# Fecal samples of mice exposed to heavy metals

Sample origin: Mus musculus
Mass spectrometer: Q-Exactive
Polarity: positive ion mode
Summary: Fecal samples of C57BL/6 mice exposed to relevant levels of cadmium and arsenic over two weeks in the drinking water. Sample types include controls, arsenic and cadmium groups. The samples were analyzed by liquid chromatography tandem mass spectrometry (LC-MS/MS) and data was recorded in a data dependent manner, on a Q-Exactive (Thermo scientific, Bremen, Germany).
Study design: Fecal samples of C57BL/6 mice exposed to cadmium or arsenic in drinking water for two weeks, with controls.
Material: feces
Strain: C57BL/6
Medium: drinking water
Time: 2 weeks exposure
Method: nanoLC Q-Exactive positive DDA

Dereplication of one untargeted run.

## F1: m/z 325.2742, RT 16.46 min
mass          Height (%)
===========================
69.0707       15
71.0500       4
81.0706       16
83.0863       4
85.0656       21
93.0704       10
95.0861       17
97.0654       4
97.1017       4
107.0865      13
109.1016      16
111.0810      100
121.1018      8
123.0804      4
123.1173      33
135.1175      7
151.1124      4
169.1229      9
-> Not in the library, but it fragments like FA 20:2 offset by +15.9949 = +O. Formula C20H36O3, [M+H]+. The scaffold is a hypothesis.
Peak assignments: 151.1124 C10H15O+; 135.1175 C10H15+; 123.1173 C9H15+; 123.0804 C8H11O+; 121.1018 C9H13+; 111.0810 C7H11O+; 109.1016 C8H13+; 107.0865 C8H11+; 97.1017 C7H13+; 97.0654 C6H9O+; 95.0861 C7H11+; 93.0704 C7H9+; 85.0656 C5H9O+; 83.0863 C6H11+; 81.0706 C6H9+

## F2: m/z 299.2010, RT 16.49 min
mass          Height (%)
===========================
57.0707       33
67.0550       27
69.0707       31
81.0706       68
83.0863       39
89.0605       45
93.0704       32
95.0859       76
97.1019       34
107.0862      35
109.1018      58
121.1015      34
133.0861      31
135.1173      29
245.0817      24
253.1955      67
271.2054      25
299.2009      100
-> Ion formula C20H27O2+; adduct and structure open. (p = 1.00).
Peak assignments: 299.2009 precursor; 271.2054 C19H27O+ (loss of CO); 253.1955 C19H25+ (loss of CH2O2); 135.1173 C10H15+; 121.1015 C9H13+; 109.1018 C8H13+; 107.0862 C8H11+; 97.1019 C7H13+; 95.0859 C7H11+; 93.0704 C7H9+; 83.0863 C6H11+; 81.0706 C6H9+; 69.0707 C5H9+; 67.0550 C5H7+; 57.0707 C4H9+

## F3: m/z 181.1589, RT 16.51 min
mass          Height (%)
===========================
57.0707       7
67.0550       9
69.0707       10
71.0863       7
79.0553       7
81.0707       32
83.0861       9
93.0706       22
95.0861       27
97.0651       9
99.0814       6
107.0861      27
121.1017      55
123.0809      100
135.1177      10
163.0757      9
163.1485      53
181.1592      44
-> Ion formula C12H21O+; adduct and structure open. (p = 1.00).
Peak assignments: 181.1592 precursor; 163.1485 C12H19+ (loss of H2O); 135.1177 C10H15+ (loss of C2H6O); 123.0809 C8H11O+ (loss of C4H10); 121.1017 C9H13+ (loss of C3H8O); 107.0861 C8H11+ (loss of C4H10O); 99.0814 C6H11O+ (loss of C6H10); 97.0651 C6H9O+ (loss of C6H12); 95.0861 C7H11+ (loss of C5H10O); 93.0706 C7H9+ (loss of C5H12O); 83.0861 C6H11+ (loss of C6H10O); 81.0707 C6H9+; 79.0553 C6H7+; 71.0863 C5H11+; 69.0707 C5H9+; 67.0550 C5H7+; 57.0707 C4H9+

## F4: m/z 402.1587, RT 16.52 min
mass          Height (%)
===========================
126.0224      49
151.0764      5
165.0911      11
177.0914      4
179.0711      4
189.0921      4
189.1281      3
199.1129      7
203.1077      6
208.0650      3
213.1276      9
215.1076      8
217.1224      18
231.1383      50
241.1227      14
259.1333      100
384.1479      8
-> Ion C18H28NO7S+, likely [M+H]+ of C18H27NO7S; structure open. (p = 0.93).
Peak assignments: 384.1479 C18H26NO6S+ (loss of H2O); 259.1333 C16H19O3+; 241.1227 C16H17O2+; 231.1383 C15H19O2+; 217.1224 C14H17O2+; 215.1076 C14H15O2+; 213.1276 C15H17O+; 203.1077 C13H15O2+; 199.1129 C14H15O+; 189.0921 C12H13O2+; 165.0911 C10H13O2+; 151.0764 C9H11O2+; 126.0224 C2H8NO3S+

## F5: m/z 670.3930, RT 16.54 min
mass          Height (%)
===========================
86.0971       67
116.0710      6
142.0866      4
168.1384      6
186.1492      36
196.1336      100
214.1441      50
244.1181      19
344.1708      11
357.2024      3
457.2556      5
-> Ion C33H56N3O11+, likely [M+H]+ of C33H55N3O11; structure open. Likely class: Peptidomimetics. (p = 0.93).
Peak assignments: 457.2556 C22H37N2O8+; 344.1708 C16H26NO7+; 244.1181 C11H18NO5+; 214.1441 C11H20NO3+; 196.1336 C11H18NO2+; 186.1492 C10H20NO2+; 168.1384 C10H18NO+; 142.0866 C7H12NO2+; 116.0710 C5H10NO2+; 86.0971 C5H12N+
Structure candidates for C33H55N3O11 [M+H]+, most likely first: CC(C)C1OC(=O)C(C(C)C)N(C)C(=O)C(C(C)C)OC(=O)C(C(C)C(=O)O)N(C)C(=O)C(C(C)C)OC(=O)C(C(C)C)N(C)C1=O (in silico), p=0.18; none of these, p=0.82

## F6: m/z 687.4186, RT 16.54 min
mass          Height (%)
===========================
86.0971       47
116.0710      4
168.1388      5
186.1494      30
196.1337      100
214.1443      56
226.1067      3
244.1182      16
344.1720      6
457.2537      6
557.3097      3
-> Ion C33H59N4O11+, likely [M+NH4]+ of C33H55N3O11; structure open. Likely class: Peptidomimetics. (p = 0.94).
Peak assignments: 344.1720 C16H26NO7+; 244.1182 C11H18NO5+; 214.1443 C11H20NO3+; 196.1337 C11H18NO2+; 186.1494 C10H20NO2+; 168.1388 C10H18NO+; 86.0971 C5H12N+
Structure candidates for C33H55N3O11 [M+NH4]+, most likely first: CC(C)C1OC(=O)C(C(C)C)N(C)C(=O)C(C(C)C)OC(=O)C(C(C)C(=O)O)N(C)C(=O)C(C(C)C)OC(=O)C(C(C)C)N(C)C1=O (in silico), p=0.20; CC(C)C1OC(=O)C(C(C)C)N(C)C(=O)C(C(C)C)OC(=O)C(C(C)C)N(C)C(=O)C(C(C)C(=O)O)OC(=O)C(C(C)C)N(C)C1=O (in silico), p=0.03; none of these, p=0.77

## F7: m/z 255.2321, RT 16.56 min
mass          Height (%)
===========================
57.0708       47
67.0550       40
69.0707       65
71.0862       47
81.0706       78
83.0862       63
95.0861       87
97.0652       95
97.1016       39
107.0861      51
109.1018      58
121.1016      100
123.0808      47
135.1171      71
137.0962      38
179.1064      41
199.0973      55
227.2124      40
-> Ion formula C16H31O2+; adduct and structure open. (p = 1.00).
Peak assignments: 137.0962 C9H13O+; 135.1171 C10H15+; 123.0808 C8H11O+; 121.1016 C9H13+; 109.1018 C8H13+; 107.0861 C8H11+; 97.1016 C7H13+; 97.0652 C6H9O+; 95.0861 C7H11+; 83.0862 C6H11+; 81.0706 C6H9+; 71.0862 C5H11+; 69.0707 C5H9+; 67.0550 C5H7+; 57.0708 C4H9+

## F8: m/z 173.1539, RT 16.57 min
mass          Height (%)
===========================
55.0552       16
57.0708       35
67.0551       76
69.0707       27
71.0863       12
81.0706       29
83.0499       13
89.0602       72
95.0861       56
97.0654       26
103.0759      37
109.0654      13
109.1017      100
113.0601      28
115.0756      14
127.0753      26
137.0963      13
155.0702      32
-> Ion C10H21O2+, likely [M+H]+ of C10H20O2; structure open. (p = 0.98).
Peak assignments: 115.0756 C6H11O2+ (loss of C4H10); 109.1017 C8H13+ (loss of C2H8O2); 103.0759 C5H11O2+ (loss of C5H10); 95.0861 C7H11+ (loss of C3H10O2); 83.0499 C5H7O+ (loss of C5H14O); 81.0706 C6H9+ (loss of C4H12O2); 71.0863 C5H11+; 69.0707 C5H9+; 67.0551 C5H7+; 57.0708 C4H9+; 55.0552 C4H7+

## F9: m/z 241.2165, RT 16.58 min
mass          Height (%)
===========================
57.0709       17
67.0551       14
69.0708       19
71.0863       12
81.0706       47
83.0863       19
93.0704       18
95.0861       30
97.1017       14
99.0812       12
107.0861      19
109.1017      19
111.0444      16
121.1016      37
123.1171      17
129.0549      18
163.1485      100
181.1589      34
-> Ion formula C15H29O2+; adduct and structure open. Likely class: Fatty Acyls. (p = 1.00).
Peak assignments: 181.1589 C12H21O+ (loss of C3H8O); 163.1485 C12H19+ (loss of C3H10O2); 123.1171 C9H15+; 121.1016 C9H13+; 109.1017 C8H13+; 107.0861 C8H11+; 99.0812 C6H11O+; 97.1017 C7H13+; 95.0861 C7H11+; 93.0704 C7H9+; 83.0863 C6H11+; 81.0706 C6H9+; 71.0863 C5H11+; 69.0708 C5H9+; 67.0551 C5H7+; 57.0709 C4H9+

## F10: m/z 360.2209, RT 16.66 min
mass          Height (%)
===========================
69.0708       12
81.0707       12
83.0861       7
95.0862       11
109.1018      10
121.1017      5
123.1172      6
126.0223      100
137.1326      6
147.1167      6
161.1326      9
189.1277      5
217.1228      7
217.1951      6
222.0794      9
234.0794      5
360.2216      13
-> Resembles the [M+H]+ spectrum of FA 11:1 amide of taurine (m/z 292.1577); the precursor differs by +C5H8. Formula C18H33NO4S, [M+H]+. The scaffold is a hypothesis.
Peak assignments: 360.2216 precursor; 217.1951 C16H25+; 161.1326 C12H17+; 147.1167 C11H15+; 137.1326 C10H17+; 126.0223 C2H8NO3S+; 123.1172 C9H15+; 121.1017 C9H13+; 109.1018 C8H13+; 95.0862 C7H11+; 83.0861 C6H11+; 81.0707 C6H9+; 69.0708 C5H9+

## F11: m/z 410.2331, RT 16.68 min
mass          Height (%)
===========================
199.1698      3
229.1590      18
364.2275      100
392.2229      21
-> Ion C25H32NO4+, likely [M+H]+ of C25H31NO4; structure open. (p = 0.91).
Peak assignments: 392.2229 C25H30NO3+ (loss of H2O); 364.2275 C24H30NO2+ (loss of CH2O2); 229.1590 C16H21O+

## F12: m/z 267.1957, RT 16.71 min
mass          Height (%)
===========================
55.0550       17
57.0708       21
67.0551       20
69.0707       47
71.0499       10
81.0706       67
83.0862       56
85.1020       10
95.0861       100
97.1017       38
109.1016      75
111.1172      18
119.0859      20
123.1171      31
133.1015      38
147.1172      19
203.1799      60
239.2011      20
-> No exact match. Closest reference: FA 18:2;O ([M+H]+ 297.2424), shifted by -30.0470 (-C2H6). Ion C16H27O3+, neutral C16H26O3. Treat the relationship as a lead only.
Peak assignments: 147.1172 C11H15+; 133.1015 C10H13+; 123.1171 C9H15+; 119.0859 C9H11+; 111.1172 C8H15+; 109.1016 C8H13+; 97.1017 C7H13+; 95.0861 C7H11+; 85.1020 C6H13+; 83.0862 C6H11+; 81.0706 C6H9+; 71.0499 C4H7O+; 69.0707 C5H9+; 67.0551 C5H7+; 57.0708 C4H9+; 55.0550 C4H7+

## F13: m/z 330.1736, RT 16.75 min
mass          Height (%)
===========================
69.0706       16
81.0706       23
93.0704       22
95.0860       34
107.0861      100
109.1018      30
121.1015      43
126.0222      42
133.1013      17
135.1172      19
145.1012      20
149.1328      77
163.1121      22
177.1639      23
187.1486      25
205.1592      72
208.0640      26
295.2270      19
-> Level 4: C16H27NO4S | [M+H]+.
Peak assignments: 208.0640 C7H14NO4S+; 205.1592 C14H21O+; 187.1486 C14H19+; 177.1639 C13H21+; 163.1121 C11H15O+; 149.1328 C11H17+; 145.1012 C11H13+; 135.1172 C10H15+; 133.1013 C10H13+; 126.0222 C2H8NO3S+; 121.1015 C9H13+; 109.1018 C8H13+; 107.0861 C8H11+; 95.0860 C7H11+; 93.0704 C7H9+; 81.0706 C6H9+; 69.0706 C5H9+

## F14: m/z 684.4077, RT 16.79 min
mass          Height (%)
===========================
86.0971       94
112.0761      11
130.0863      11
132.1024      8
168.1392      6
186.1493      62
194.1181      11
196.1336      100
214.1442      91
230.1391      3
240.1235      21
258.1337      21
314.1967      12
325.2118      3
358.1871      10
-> Ion formula C34H58N3O11+; adduct and structure open. Likely class: Peptidomimetics. (p = 0.94).
Peak assignments: 358.1871 C17H28NO7+; 314.1967 C16H28NO5+; 258.1337 C12H20NO5+; 240.1235 C12H18NO4+; 214.1442 C11H20NO3+; 196.1336 C11H18NO2+; 194.1181 C11H16NO2+; 186.1493 C10H20NO2+; 168.1392 C10H18NO+; 132.1024 C6H14NO2+; 130.0863 C6H12NO2+; 112.0761 C6H10NO+; 86.0971 C5H12N+

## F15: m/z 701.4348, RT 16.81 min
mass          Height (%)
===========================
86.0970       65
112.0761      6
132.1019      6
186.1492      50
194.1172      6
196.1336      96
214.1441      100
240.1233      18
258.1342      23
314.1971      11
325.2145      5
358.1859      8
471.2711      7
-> Ion C34H61N4O11+, likely [M+NH4]+ of C34H57N3O11; structure open. Likely class: Peptidomimetics. (p = 0.95).
Peak assignments: 471.2711 C23H39N2O8+; 325.2145 C17H29N2O4+; 314.1971 C16H28NO5+; 258.1342 C12H20NO5+; 240.1233 C12H18NO4+; 214.1441 C11H20NO3+; 196.1336 C11H18NO2+; 186.1492 C10H20NO2+; 132.1019 C6H14NO2+; 112.0761 C6H10NO+; 86.0970 C5H12N+
Structure candidates for C34H57N3O11 [M+NH4]+, most likely first: CCC(C(=O)O)C1C(=O)OC(C(C)C)C(=O)N(C)C(C(C)C)C(=O)OC(C(C)C)C(=O)N(C)C(C(C)C)C(=O)OC(C(C)C)C(=O)N1C (in silico), p=0.06; CC(C)C1OC(=O)C(C(C)C)N(C)C(=O)C(C(C)C)OC(=O)C(C(C)CC(=O)O)N(C)C(=O)C(C(C)C)OC(=O)C(C(C)C)N(C)C1=O (in silico), p=0.04; CCC(C(=O)O)C1OC(=O)C(C(C)C)N(C)C(=O)C(C(C)C)OC(=O)C(C(C)C)N(C)C(=O)C(C(C)C)OC(=O)C(C(C)C)N(C)C1=O (in silico), p=0.03; none of these, p=0.87

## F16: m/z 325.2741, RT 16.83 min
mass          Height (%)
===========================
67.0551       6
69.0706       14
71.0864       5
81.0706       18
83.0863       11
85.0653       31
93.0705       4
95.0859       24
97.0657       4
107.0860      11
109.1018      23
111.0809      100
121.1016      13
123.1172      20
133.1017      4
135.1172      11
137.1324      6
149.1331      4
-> Ion formula C20H37O3+; adduct and structure open. (p = 0.99).
Peak assignments: 149.1331 C11H17+; 137.1324 C10H17+; 135.1172 C10H15+; 133.1017 C10H13+; 123.1172 C9H15+; 121.1016 C9H13+; 111.0809 C7H11O+; 109.1018 C8H13+; 107.0860 C8H11+; 97.0657 C6H9O+; 95.0859 C7H11+; 93.0705 C7H9+; 85.0653 C5H9O+; 83.0863 C6H11+; 81.0706 C6H9+; 71.0864 C5H11+; 69.0706 C5H9+; 67.0551 C5H7+

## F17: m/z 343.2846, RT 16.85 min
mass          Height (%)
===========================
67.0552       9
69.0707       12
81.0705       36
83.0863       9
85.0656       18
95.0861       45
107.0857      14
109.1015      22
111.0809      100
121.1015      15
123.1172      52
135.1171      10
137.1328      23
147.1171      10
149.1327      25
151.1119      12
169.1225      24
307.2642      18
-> Ion C20H39O4+, likely [M+H]+ of C20H38O4; structure open. (p = 0.97).
Peak assignments: 307.2642 C20H35O2+ (loss of 2 H2O); 169.1225 C10H17O2+; 151.1119 C10H15O+; 149.1327 C11H17+; 147.1171 C11H15+; 137.1328 C10H17+; 135.1171 C10H15+; 123.1172 C9H15+; 121.1015 C9H13+; 111.0809 C7H11O+; 109.1015 C8H13+; 107.0857 C8H11+; 95.0861 C7H11+; 85.0656 C5H9O+; 83.0863 C6H11+; 81.0705 C6H9+; 69.0707 C5H9+; 67.0552 C5H7+

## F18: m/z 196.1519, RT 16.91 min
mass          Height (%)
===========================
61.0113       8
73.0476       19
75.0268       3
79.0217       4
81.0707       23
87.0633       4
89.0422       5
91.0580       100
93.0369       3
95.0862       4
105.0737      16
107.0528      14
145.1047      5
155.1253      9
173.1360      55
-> No annotation.

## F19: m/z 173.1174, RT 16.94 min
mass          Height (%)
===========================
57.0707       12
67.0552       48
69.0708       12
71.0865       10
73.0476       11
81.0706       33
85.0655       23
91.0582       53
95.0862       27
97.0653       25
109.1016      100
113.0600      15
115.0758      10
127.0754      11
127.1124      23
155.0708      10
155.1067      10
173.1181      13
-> Ion C9H17O3+, likely [M+H]+ of C9H16O3; structure open. (p = 0.98).
Peak assignments: 173.1181 precursor; 155.1067 C9H15O2+ (loss of H2O); 127.1124 C8H15O+ (loss of CH2O2); 127.0754 C7H11O2+ (loss of C2H6O); 115.0758 C6H11O2+ (loss of C3H6O); 113.0600 C6H9O2+ (loss of C3H8O); 109.1016 C8H13+ (loss of CH2O2 + H2O); 97.0653 C6H9O+ (loss of C3H8O2); 95.0862 C7H11+ (loss of C2H6O3); 85.0655 C5H9O+ (loss of C4H8O2); 81.0706 C6H9+ (loss of C3H8O3); 71.0865 C5H11+; 69.0708 C5H9+; 67.0552 C5H7+; 57.0707 C4H9+

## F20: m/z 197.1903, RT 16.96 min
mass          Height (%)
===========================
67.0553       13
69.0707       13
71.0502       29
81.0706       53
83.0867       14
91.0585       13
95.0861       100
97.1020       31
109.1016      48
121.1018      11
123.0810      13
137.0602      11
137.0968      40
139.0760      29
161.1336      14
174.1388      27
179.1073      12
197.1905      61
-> Ion formula C13H25O+; adduct and structure open. Possibly formed in the source. (p = 1.00).
Peak assignments: 197.1905 precursor; 109.1016 C8H13+ (loss of C5H12O); 97.1020 C7H13+; 95.0861 C7H11+; 83.0867 C6H11+; 81.0706 C6H9+; 71.0502 C4H7O+; 69.0707 C5H9+; 67.0553 C5H7+

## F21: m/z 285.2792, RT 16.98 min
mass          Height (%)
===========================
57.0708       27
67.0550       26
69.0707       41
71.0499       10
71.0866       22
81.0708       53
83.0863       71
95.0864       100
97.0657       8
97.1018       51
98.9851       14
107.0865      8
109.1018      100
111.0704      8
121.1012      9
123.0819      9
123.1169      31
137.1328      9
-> Ion formula C18H37O2+; adduct and structure open. Likely class: Fatty Acyls. (p = 1.00).
Peak assignments: 137.1328 C10H17+; 123.1169 C9H15+; 121.1012 C9H13+; 109.1018 C8H13+; 107.0865 C8H11+; 97.1018 C7H13+; 97.0657 C6H9O+; 95.0864 C7H11+; 83.0863 C6H11+; 81.0708 C6H9+; 71.0866 C5H11+; 71.0499 C4H7O+; 69.0707 C5H9+; 67.0550 C5H7+; 57.0708 C4H9+

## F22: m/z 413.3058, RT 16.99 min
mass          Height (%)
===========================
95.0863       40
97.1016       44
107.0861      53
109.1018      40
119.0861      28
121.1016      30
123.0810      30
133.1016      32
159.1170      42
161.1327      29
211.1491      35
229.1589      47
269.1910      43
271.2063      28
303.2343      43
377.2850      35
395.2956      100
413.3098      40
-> Ion formula C27H41O3+; adduct and structure open. (p = 1.00).
Peak assignments: 413.3098 precursor; 395.2956 C27H39O2+ (loss of H2O); 377.2850 C27H37O+ (loss of 2 H2O); 303.2343 C20H31O2+; 271.2063 C19H27O+; 269.1910 C19H25O+; 229.1589 C16H21O+; 211.1491 C16H19+; 161.1327 C12H17+; 159.1170 C12H15+; 133.1016 C10H13+; 123.0810 C8H11O+; 121.1016 C9H13+; 119.0861 C9H11+; 109.1018 C8H13+; 107.0861 C8H11+; 97.1016 C7H13+; 95.0863 C7H11+
Structure candidates, most likely first: Calcipotriol, C=C1C(=CC=C2CCCC3(C)C2CCC3C(C)C=CC(O)C2CC2)CC(O)CC1O as [M+H]+, p=0.17; CC(CCCC(C)C1CCC2C3=CCC4=CC(=O)CCC4(C)C3CCC21C)C(=O)O as [M+H]+, p=0.07; 3,7-Dioxo-5alpha-cholestan-26-oic acid, CC(CCCC(C)C1CCC2C3C(=O)CC4CC(=O)CCC4(C)C3CCC12C)C(=O)O as [M+H-H2O]+, p=0.06; none of these, p=0.70

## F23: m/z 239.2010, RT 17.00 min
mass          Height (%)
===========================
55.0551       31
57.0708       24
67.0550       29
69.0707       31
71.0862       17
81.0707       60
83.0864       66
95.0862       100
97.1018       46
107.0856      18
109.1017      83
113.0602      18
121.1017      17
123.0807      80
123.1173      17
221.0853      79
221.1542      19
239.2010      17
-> Ion C15H27O2+, likely [M+H]+ of C15H26O2; structure open. (p = 0.76).
Peak assignments: 239.2010 precursor; 123.1173 C9H15+; 123.0807 C8H11O+; 121.1017 C9H13+; 113.0602 C6H9O2+; 109.1017 C8H13+; 107.0856 C8H11+; 97.1018 C7H13+; 95.0862 C7H11+; 83.0864 C6H11+; 81.0707 C6H9+; 71.0862 C5H11+; 69.0707 C5H9+; 67.0550 C5H7+; 57.0708 C4H9+; 55.0551 C4H7+

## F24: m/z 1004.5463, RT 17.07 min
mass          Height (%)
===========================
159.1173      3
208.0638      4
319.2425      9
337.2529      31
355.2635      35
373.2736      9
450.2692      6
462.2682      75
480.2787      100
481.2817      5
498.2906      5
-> No annotation.

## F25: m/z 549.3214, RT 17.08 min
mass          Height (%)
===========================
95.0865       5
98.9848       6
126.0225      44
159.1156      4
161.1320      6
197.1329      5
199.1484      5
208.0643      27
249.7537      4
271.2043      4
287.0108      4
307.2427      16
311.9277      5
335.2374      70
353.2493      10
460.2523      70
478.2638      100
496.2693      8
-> Ion C26H49N2O8S+, likely [M+NH4]+ of C26H45NO8S; structure open. Likely class: Steroids and steroid derivatives. (p = 0.92).
Peak assignments: 478.2638 C26H40NO5S+ (loss of H9NO3); 460.2523 C26H38NO4S+ (loss of H11NO4); 271.2043 C14H27N2O3+; 208.0643 C7H14NO4S+; 199.1484 C15H19+; 197.1329 C15H17+; 126.0225 C2H8NO3S+; 95.0865 C7H11+
Structure candidates for C26H45NO8S [M+NH4]+, most likely first: CC(CC(O)C(=O)NCCS(=O)(=O)O)C1CCC2C3C(O)CC4CC(O)CCC4(C)C3CC(O)C12C, p=0.27; CC(CC(O)C(=O)NCCS(=O)(=O)O)C1CC(O)C2C3C(O)CC4CC(O)CCC4(C)C3CCC12C, p=0.06; none of these, p=0.67

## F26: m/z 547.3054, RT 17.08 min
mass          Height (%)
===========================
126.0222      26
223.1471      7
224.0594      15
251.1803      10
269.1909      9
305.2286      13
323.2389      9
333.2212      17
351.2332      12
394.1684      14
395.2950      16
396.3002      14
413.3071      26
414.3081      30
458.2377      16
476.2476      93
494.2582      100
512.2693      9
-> Ion C26H47N2O8S+, likely [M+NH4]+ of C26H43NO8S; structure open. Likely class: Steroids and steroid derivatives. (p = 0.95).
Peak assignments: 512.2693 C26H42NO7S+ (loss of H2O + NH3); 494.2582 C26H40NO6S+ (loss of 2 H2O + NH3); 476.2476 C26H38NO5S+ (loss of H9NO3); 458.2377 C26H36NO4S+ (loss of H11NO4); 396.3002 C22H40N2O4+•; 395.2950 C19H43N2O4S+; 269.1909 C19H25O+; 224.0594 C7H14NO5S+; 223.1471 C9H23N2O2S+; 126.0222 C2H8NO3S+

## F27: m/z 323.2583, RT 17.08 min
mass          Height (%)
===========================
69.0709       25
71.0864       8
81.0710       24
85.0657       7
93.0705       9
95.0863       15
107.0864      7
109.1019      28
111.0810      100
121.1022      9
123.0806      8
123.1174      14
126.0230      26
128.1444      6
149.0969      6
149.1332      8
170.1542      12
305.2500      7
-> Ion formula C20H35O3+; adduct and structure open. (p = 0.97).
Peak assignments: 305.2500 C20H33O2+ (loss of H2O); 149.1332 C11H17+; 149.0969 C10H13O+; 123.1174 C9H15+; 123.0806 C8H11O+; 121.1022 C9H13+; 111.0810 C7H11O+; 109.1019 C8H13+; 107.0864 C8H11+; 95.0863 C7H11+; 93.0705 C7H9+; 85.0657 C5H9O+; 81.0710 C6H9+; 71.0864 C5H11+; 69.0709 C5H9+

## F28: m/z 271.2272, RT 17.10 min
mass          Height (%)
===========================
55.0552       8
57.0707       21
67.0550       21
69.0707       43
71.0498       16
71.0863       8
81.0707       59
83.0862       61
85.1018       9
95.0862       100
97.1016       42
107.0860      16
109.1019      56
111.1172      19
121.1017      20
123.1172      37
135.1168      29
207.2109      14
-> Ion formula C16H31O3+; adduct and structure open. Likely class: Fatty Acyls. (p = 1.00).
Peak assignments: 207.2109 C15H27+ (loss of CH2O2 + H2O); 135.1168 C10H15+; 123.1172 C9H15+; 121.1017 C9H13+; 111.1172 C8H15+; 109.1019 C8H13+; 107.0860 C8H11+; 97.1016 C7H13+; 95.0862 C7H11+; 85.1018 C6H13+; 83.0862 C6H11+; 81.0707 C6H9+; 71.0863 C5H11+; 71.0498 C4H7O+; 69.0707 C5H9+; 67.0550 C5H7+; 57.0707 C4H9+; 55.0552 C4H7+

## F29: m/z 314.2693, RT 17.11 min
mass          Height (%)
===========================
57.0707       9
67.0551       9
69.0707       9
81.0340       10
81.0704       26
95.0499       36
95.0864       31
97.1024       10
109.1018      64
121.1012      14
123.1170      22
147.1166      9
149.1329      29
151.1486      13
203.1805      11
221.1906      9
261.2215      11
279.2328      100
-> Ion C18H36NO3+, likely [M+NH4]+ of C18H32O3; structure open. (p = 0.99).
Peak assignments: 279.2328 C18H31O2+ (loss of H2O + NH3); 261.2215 C18H29O+ (loss of 2 H2O + NH3); 221.1906 C15H25O+ (loss of C3H11NO2); 203.1805 C15H23+; 151.1486 C11H19+; 149.1329 C11H17+; 147.1166 C11H15+; 123.1170 C9H15+; 121.1012 C9H13+; 109.1018 C8H13+; 97.1024 C7H13+; 95.0864 C7H11+; 95.0499 C6H7O+; 81.0704 C6H9+; 81.0340 C5H5O+; 69.0707 C5H9+; 67.0551 C5H7+; 57.0707 C4H9+
